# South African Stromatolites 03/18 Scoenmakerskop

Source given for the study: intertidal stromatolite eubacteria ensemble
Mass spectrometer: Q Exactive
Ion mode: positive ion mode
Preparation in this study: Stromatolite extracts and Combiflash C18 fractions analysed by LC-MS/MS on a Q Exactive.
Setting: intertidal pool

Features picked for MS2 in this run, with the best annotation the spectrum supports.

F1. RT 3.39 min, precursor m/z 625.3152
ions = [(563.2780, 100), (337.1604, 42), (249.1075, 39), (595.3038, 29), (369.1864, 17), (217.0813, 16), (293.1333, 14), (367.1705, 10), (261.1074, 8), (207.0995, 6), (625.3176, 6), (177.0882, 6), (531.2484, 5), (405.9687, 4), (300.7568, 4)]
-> Unknown.

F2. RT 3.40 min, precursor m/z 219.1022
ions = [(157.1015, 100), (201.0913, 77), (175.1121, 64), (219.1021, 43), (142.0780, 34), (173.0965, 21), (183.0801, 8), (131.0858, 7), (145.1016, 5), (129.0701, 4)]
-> Composition C13H15O3+; not identified further. (p = 1.00).
Assigned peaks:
- 129.0701: C10H9+ loss of C3H6O3
- 131.0858: C10H11+ loss of C3H4O3
- 142.0780: C11H10+•
- 145.1016: C11H13+ loss of C2H2O3
- 157.1015: C12H13+ loss of CH2O3
- 173.0965: C12H13O+ loss of CH2O2
- 175.1121: C12H15O+ loss of CO2
- 183.0801: C13H11O+ loss of 2 H2O
- 201.0913: C13H13O2+ loss of H2O
- 219.1021: precursor

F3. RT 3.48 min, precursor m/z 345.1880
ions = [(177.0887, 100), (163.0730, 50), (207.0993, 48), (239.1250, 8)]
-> No annotation.

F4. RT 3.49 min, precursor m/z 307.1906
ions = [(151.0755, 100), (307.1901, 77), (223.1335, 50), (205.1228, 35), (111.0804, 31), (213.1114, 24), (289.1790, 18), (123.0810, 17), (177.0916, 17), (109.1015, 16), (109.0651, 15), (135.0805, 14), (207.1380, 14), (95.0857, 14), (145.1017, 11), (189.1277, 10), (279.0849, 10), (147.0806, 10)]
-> Composition C18H27O4+; not identified further. (p = 0.99).
Assigned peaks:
- 95.0857: C7H11+
- 109.0651: C7H9O+
- 109.1015: C8H13+
- 111.0804: C7H11O+
- 123.0810: C8H11O+
- 135.0805: C9H11O+
- 145.1017: C11H13+
- 147.0806: C10H11O+
- 151.0755: C9H11O2+
- 177.0916: C11H13O2+
- 189.1277: C13H17O+
- 205.1228: C13H17O2+
- 207.1380: C13H19O2+
- 223.1335: C13H19O3+ loss of C5H8O
- 289.1790: C18H25O3+ loss of H2O
- 307.1901: precursor

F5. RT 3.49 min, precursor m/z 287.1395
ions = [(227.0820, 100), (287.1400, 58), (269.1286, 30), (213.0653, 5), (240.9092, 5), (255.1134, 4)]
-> Ion C16H19N2O3+, likely [M+H]+ of C16H18N2O3; structure open. (p = 0.74).
Assigned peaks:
- 213.0653: C12H9N2O2+ loss of C4H10O
- 227.0820: C13H11N2O2+ loss of C3H8O
- 255.1134: C15H15N2O2+ loss of CH4O
- 269.1286: C16H17N2O2+ loss of H2O
- 287.1400: precursor
Possible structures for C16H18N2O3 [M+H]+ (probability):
- Quinolactacin D1/D2, CC(C)CC1(O)NC(=O)c2c1n(C)c1ccccc1c2=O 0.34
- Lansai C, CC(C)C=c1c(=O)n(O)c(=Cc2ccccc2)c(=O)n1C 0.09
- Quinolactacin C, CCC(C)C1(O)NC(=O)c2c1n(C)c1ccccc1c2=O 0.05
- none of these 0.52

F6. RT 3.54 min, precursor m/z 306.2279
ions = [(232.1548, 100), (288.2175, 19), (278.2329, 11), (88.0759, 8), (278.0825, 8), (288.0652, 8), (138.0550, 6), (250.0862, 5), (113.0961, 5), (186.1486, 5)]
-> Ion C15H32NO5+, likely [M+H]+ of C15H31NO5; structure open. Likely class: Organooxygen compounds. (p = 0.94).
Assigned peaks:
- 88.0759: C4H10NO+
- 113.0961: C7H13O+
- 138.0550: C7H8NO2+
- 186.1486: C10H20NO2+
- 232.1548: C11H22NO4+ loss of C4H10O
- 278.2329: C14H32NO4+ loss of CO
- 288.2175: C15H30NO4+ loss of H2O
Possible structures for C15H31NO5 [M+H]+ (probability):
- CCCCOCC(O)CN(C=O)CC(O)COCCCC (in silico) 0.16
- none of these 0.84

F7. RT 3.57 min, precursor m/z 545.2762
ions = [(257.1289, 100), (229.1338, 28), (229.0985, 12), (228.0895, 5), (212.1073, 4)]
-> No confident match or formula.

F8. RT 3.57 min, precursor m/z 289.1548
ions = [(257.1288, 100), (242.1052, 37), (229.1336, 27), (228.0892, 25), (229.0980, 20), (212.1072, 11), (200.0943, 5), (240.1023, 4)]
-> Ion C16H21N2O3+, likely [M+H]+ of C16H20N2O3; structure open. (p = 0.90).
Assigned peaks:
- 212.1072: C14H14NO+ loss of C2H7NO2
- 228.0892: C13H12N2O2+•
- 229.0980: C13H13N2O2+ loss of C3H8O
- 229.1336: C14H17N2O+ loss of C2H4O2
- 240.1023: C15H14NO2+ loss of CH7NO
- 242.1052: C14H14N2O2+•
- 257.1288: C15H17N2O2+ loss of CH4O

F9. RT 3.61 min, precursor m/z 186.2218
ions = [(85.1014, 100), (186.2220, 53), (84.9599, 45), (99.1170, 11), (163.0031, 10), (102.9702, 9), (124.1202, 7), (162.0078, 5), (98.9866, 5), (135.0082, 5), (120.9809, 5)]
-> Composition C12H28N+; not identified further. Likely class: Organonitrogen compounds. (p = 0.99).
Assigned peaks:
- 85.1014: C6H13+
- 99.1170: C7H15+ loss of C5H13N
- 186.2220: precursor

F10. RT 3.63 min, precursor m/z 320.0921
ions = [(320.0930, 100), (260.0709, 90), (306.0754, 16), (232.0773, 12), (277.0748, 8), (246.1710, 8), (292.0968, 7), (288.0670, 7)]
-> Composition C19H14NO4+; not identified further. (p = 1.00).
Assigned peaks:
- 260.0709: C17H10NO2+ loss of C2H4O2
- 288.0670: C18H10NO3+ loss of CH4O
- 292.0968: C18H14NO3+ loss of CO
- 306.0754: C18H12NO4+ loss of CH2
- 320.0930: precursor

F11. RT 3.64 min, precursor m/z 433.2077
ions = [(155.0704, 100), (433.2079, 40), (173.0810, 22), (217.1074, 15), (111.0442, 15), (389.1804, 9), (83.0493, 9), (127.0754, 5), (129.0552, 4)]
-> Composition C20H33O10+; not identified further. Likely class: Carboxylic acids and derivatives. (p = 0.94).
Assigned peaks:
- 83.0493: C5H7O+
- 111.0442: C6H7O2+
- 127.0754: C7H11O2+
- 129.0552: C6H9O3+
- 155.0704: C8H11O3+
- 173.0810: C8H13O4+
- 217.1074: C10H17O5+
- 389.1804: C18H29O9+ loss of C2H4O
- 433.2079: precursor

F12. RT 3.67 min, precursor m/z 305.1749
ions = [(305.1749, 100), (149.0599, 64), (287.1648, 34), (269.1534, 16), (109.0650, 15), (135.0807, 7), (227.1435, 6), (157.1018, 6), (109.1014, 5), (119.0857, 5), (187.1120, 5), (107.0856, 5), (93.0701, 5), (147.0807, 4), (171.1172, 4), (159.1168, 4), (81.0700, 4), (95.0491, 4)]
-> Composition C18H25O4+; not identified further. (p = 0.98).
Assigned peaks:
- 81.0700: C6H9+
- 93.0701: C7H9+
- 95.0491: C6H7O+
- 107.0856: C8H11+
- 109.0650: C7H9O+
- 109.1014: C8H13+
- 119.0857: C9H11+
- 135.0807: C9H11O+
- 147.0807: C10H11O+
- 149.0599: C9H9O2+
- 157.1018: C12H13+
- 159.1168: C12H15+
- 171.1172: C13H15+
- 187.1120: C13H15O+
- 227.1435: C16H19O+ loss of C2H6O3
- 269.1534: C18H21O2+ loss of 2 H2O
- 287.1648: C18H23O3+ loss of H2O
- 305.1749: precursor

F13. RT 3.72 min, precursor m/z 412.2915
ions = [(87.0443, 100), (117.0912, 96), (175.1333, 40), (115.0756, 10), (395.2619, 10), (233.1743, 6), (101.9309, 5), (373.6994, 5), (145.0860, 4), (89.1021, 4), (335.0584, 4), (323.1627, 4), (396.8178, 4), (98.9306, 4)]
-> Ion C19H42NO8+, likely [M+NH4]+ of C19H38O8; structure open. (p = 0.96).
Assigned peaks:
- 87.0443: C4H7O2+
- 115.0756: C6H11O2+
- 117.0912: C6H13O2+
- 145.0860: C7H13O3+
- 175.1333: C9H19O3+
- 233.1743: C12H25O4+
Possible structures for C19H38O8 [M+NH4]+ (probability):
- CC(O)COC(C)COC(C)COC(C)COC(C)COC(C)COC=O (in silico) 0.14
- CC(COC(C)COC(C)COC(C)COC(C)COC(C)CO)OC=O (in silico) 0.06
- none of these 0.80

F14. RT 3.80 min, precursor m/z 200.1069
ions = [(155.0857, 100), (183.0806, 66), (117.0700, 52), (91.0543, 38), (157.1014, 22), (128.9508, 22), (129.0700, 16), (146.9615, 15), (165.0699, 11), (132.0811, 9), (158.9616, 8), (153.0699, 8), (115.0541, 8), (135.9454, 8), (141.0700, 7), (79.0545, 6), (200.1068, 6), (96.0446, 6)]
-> Composition C13H14NO+; not identified further. (p = 1.00).
Assigned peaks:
- 79.0545: C6H7+
- 91.0543: C7H7+
- 96.0446: C5H6NO+
- 115.0541: C9H7+ loss of C4H7NO
- 117.0700: C9H9+ loss of C4H5NO
- 129.0700: C10H9+ loss of C3H5NO
- 132.0811: C9H10N+ loss of C4H4O
- 141.0700: C11H9+ loss of C2H5NO
- 153.0699: C12H9+ loss of CH5NO
- 155.0857: C12H11+ loss of CH3NO
- 157.1014: C12H13+ loss of HNCO
- 165.0699: C13H9+ loss of H2O + NH3
- 183.0806: C13H11O+ loss of NH3
- 200.1068: precursor

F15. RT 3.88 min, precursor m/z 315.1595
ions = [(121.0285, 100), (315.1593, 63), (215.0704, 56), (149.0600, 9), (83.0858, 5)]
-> Ion C19H23O4+, likely [M+H]+ of C19H22O4; structure open. Likely class: Benzene and substituted derivatives. (p = 0.99).
Assigned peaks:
- 83.0858: C6H11+
- 121.0285: C7H5O2+
- 149.0600: C9H9O2+
- 215.0704: C13H11O3+
- 315.1593: precursor

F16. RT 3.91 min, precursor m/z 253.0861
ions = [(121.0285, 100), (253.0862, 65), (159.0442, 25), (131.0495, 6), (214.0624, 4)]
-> Composition C16H13O3+; not identified further. Likely class: Benzene and substituted derivatives. (p = 1.00).
Assigned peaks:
- 121.0285: C7H5O2+
- 131.0495: C9H7O+
- 159.0442: C10H7O2+ loss of C6H6O
- 253.0862: precursor

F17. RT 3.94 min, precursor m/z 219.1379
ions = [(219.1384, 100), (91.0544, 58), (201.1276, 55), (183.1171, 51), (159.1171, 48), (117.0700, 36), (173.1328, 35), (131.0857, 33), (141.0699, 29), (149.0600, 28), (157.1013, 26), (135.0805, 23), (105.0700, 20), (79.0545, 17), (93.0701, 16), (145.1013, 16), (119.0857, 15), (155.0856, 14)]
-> Composition C14H19O2+; not identified further. (p = 1.00).
Assigned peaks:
- 79.0545: C6H7+
- 91.0544: C7H7+
- 93.0701: C7H9+
- 105.0700: C8H9+
- 117.0700: C9H9+
- 119.0857: C9H11+
- 131.0857: C10H11+ loss of C4H8O2
- 135.0805: C9H11O+ loss of C5H8O
- 141.0699: C11H9+ loss of C3H10O2
- 145.1013: C11H13+ loss of C3H6O2
- 149.0600: C9H9O2+ loss of C5H10
- 155.0856: C12H11+ loss of C2H8O2
- 157.1013: C12H13+ loss of C2H6O2
- 159.1171: C12H15+ loss of C2H4O2
- 173.1328: C13H17+ loss of CH2O2
- 183.1171: C14H15+ loss of 2 H2O
- 201.1276: C14H17O+ loss of H2O
- 219.1384: precursor

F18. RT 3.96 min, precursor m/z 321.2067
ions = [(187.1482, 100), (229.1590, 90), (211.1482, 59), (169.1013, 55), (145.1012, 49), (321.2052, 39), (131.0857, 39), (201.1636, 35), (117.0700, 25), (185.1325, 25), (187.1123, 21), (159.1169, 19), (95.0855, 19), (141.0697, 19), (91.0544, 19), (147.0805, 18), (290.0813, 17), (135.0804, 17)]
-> Ion C19H29O4+, likely [M+H]+ of C19H28O4; structure open. (p = 0.79).
Assigned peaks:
- 91.0544: C7H7+
- 95.0855: C7H11+
- 117.0700: C9H9+
- 131.0857: C10H11+
- 135.0804: C9H11O+
- 141.0697: C11H9+
- 145.1012: C11H13+
- 147.0805: C10H11O+
- 159.1169: C12H15+
- 169.1013: C13H13+
- 185.1325: C14H17+
- 187.1123: C13H15O+
- 187.1482: C14H19+
- 201.1636: C15H21+
- 211.1482: C16H19+
- 229.1590: C16H21O+ loss of C3H8O3
- 321.2052: precursor

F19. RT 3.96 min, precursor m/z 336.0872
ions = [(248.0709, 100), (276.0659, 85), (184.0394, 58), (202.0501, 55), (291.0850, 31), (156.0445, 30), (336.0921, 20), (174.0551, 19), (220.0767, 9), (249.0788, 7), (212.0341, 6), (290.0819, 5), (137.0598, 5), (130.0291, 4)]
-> Composition C19H14NO5+; not identified further. (p = 0.99).
Assigned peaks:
- 156.0445: C10H6NO+
- 174.0551: C10H8NO2+
- 184.0394: C11H6NO2+
- 202.0501: C11H8NO3+
- 220.0767: C15H10NO+
- 248.0709: C16H10NO2+ loss of C3H4O3
- 276.0659: C17H10NO3+ loss of C2H4O2
- 290.0819: C18H12NO3+ loss of CH2O2

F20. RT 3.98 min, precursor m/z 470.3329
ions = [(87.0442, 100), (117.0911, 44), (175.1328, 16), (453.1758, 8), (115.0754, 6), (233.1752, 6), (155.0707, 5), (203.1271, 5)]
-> Ion C22H48NO9+, likely [M+NH4]+ of C22H44O9; structure open. (p = 0.96).
Assigned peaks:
- 87.0442: C4H7O2+
- 115.0754: C6H11O2+
- 117.0911: C6H13O2+
- 155.0707: C8H11O3+
- 175.1328: C9H19O3+
- 203.1271: C10H19O4+
- 233.1752: C12H25O4+

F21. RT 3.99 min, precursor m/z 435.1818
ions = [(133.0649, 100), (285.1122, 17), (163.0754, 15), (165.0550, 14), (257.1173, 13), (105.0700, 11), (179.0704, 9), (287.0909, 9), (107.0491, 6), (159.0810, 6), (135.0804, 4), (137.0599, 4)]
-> Composition C26H27O6+; not identified further. (p = 0.94).
Assigned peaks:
- 105.0700: C8H9+
- 107.0491: C7H7O+
- 133.0649: C9H9O+
- 135.0804: C9H11O+
- 137.0599: C8H9O2+
- 159.0810: C11H11O+
- 163.0754: C10H11O2+
- 165.0550: C9H9O3+
- 179.0704: C10H11O3+
- 257.1173: C16H17O3+
- 285.1122: C17H17O4+
- 287.0909: C16H15O5+

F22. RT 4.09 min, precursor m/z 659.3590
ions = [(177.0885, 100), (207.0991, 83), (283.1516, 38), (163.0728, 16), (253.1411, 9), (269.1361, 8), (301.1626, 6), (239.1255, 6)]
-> No annotation.

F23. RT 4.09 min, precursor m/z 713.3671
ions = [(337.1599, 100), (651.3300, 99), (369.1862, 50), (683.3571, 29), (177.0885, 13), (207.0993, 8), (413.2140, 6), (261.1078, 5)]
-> No annotation.

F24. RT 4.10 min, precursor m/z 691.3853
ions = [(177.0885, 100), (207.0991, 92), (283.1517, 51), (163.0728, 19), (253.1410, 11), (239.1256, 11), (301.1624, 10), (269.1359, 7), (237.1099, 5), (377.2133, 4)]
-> Unknown.

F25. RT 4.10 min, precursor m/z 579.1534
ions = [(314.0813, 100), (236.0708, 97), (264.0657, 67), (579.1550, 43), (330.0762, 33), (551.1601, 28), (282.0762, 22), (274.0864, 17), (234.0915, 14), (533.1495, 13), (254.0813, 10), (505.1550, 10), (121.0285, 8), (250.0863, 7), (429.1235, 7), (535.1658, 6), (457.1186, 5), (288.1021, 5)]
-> Ion C36H23N2O6+, likely [M+H]+ of C36H22N2O6; structure open. Likely class: Indoles and derivatives. (p = 0.93).
Assigned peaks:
- 121.0285: C7H5O2+
- 234.0915: C16H12NO+
- 236.0708: C15H10NO2+
- 250.0863: C16H12NO2+
- 254.0813: C15H12NO3+
- 264.0657: C16H10NO3+
- 274.0864: C18H12NO2+
- 282.0762: C16H12NO4+
- 288.1021: C19H14NO2+
- 314.0813: C20H12NO3+
- 330.0762: C20H12NO4+
- 429.1235: C28H17N2O3+
- 457.1186: C29H17N2O4+
- 505.1550: C34H21N2O3+ loss of C2H2O3
- 533.1495: C35H21N2O4+ loss of CH2O2
- 535.1658: C35H23N2O4+ loss of CO2
- 551.1601: C35H23N2O5+ loss of CO
- 579.1550: precursor

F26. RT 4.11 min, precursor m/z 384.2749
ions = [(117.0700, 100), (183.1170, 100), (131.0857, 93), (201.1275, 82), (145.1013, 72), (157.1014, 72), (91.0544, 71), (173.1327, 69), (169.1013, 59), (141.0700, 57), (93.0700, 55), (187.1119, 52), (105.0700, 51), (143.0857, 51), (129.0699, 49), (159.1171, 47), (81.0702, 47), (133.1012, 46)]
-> Ion C21H38NO5+, likely [M+NH4]+ of C21H34O5; structure open. (p = 0.97).
Assigned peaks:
- 81.0702: C6H9+
- 91.0544: C7H7+
- 93.0700: C7H9+
- 105.0700: C8H9+
- 117.0700: C9H9+
- 129.0699: C10H9+
- 131.0857: C10H11+
- 133.1012: C10H13+
- 141.0700: C11H9+
- 143.0857: C11H11+
- 145.1013: C11H13+
- 157.1014: C12H13+
- 159.1171: C12H15+
- 169.1013: C13H13+
- 173.1327: C13H17+
- 183.1170: C14H15+
- 187.1119: C13H15O+
- 201.1275: C14H17O+

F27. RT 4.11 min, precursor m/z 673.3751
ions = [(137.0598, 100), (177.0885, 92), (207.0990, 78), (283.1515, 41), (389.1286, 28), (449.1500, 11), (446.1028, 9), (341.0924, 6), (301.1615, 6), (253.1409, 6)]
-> Unknown.

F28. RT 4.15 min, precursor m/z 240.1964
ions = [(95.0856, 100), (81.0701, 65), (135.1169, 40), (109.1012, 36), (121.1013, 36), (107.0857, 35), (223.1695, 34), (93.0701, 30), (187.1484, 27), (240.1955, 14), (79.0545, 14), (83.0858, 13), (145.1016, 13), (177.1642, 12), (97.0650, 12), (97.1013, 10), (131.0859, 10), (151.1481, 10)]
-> Composition C14H26NO2+; not identified further. (p = 0.99).
Assigned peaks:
- 79.0545: C6H7+
- 81.0701: C6H9+
- 83.0858: C6H11+
- 93.0701: C7H9+
- 95.0856: C7H11+
- 97.0650: C6H9O+
- 97.1013: C7H13+
- 107.0857: C8H11+
- 109.1012: C8H13+
- 121.1013: C9H13+
- 131.0859: C10H11+
- 135.1169: C10H15+
- 145.1016: C11H13+ loss of C3H13NO2
- 151.1481: C11H19+ loss of C3H7NO2
- 177.1642: C13H21+ loss of CH5NO2
- 187.1484: C14H19+ loss of 2 H2O + NH3
- 223.1695: C14H23O2+ loss of NH3
- 240.1955: precursor

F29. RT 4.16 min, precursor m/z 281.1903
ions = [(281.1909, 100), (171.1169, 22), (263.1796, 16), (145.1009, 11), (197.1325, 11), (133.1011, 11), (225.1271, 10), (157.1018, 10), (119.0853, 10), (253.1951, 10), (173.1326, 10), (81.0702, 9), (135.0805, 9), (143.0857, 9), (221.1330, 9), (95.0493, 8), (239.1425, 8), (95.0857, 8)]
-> Composition C20H25O+; not identified further. (p = 1.00).
Assigned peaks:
- 81.0702: C6H9+
- 95.0493: C6H7O+
- 95.0857: C7H11+
- 119.0853: C9H11+
- 133.1011: C10H13+
- 135.0805: C9H11O+
- 143.0857: C11H11+
- 145.1009: C11H13+
- 157.1018: C12H13+
- 171.1169: C13H15+
- 173.1326: C13H17+
- 197.1325: C15H17+ loss of C5H8O
- 221.1330: C17H17+ loss of C3H8O
- 225.1271: C16H17O+ loss of C4H8
- 239.1425: C17H19O+ loss of C3H6
- 253.1951: C19H25+ loss of CO
- 263.1796: C20H23+ loss of H2O
- 281.1909: precursor
